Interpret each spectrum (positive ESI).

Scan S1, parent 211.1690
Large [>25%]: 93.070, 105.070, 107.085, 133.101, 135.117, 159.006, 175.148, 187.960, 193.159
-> Fragments: 175.148 C13H19+, 135.117 C10H15+, 107.085 C8H11+, 93.070 C7H9+. The ion is C13H23O2+. Confidence 0.99.

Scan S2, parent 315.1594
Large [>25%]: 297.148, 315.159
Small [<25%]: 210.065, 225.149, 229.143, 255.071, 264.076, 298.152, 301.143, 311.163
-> Main product ions: 301.143 C18H21O4+, 297.148 C19H21O3+. Best ion formula, uncertain: C19H23O4+. Confidence 0.86.

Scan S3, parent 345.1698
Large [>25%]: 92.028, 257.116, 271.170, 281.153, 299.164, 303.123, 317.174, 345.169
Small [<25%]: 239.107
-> Fragment formulas: 317.174 C19H25O4+, 303.123 C17H19O5+, 299.164 C19H23O3+, 281.153 C19H21O2+, 271.170 C18H23O2+, 239.107 C16H15O2+. The ion is C20H25O5+. Confidence 1.00.

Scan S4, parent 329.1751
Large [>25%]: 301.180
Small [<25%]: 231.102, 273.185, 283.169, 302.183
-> Peaks explained: 301.180 C19H25O3+, 283.169 C19H23O2+, 273.185 C18H25O2+. The ion is C20H25O4+. Confidence 0.99.

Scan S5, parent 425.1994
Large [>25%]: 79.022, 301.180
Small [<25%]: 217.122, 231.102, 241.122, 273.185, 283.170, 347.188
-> Unknown.

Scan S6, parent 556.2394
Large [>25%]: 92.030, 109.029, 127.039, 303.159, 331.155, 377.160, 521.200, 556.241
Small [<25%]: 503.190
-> Main product ions: 377.160 C20H25O7+, 331.155 C19H23O5+, 109.029 C6H5O2+. Likely formula C26H34O12 ([M+NH4]+, ion C26H38NO12+). Confidence 0.90.

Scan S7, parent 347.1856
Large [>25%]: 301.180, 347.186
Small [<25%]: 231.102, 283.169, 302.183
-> Fragment formulas: 301.180 C19H25O3+, 283.169 C19H23O2+, 231.102 C14H15O3+. The ion is C20H27O5+. Confidence 0.91.

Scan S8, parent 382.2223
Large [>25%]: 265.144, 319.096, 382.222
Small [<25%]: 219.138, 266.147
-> Peaks explained: 265.144 C15H21O4+, 219.138 C14H19O2+. The ion is C20H32NO6+. Confidence 0.96.
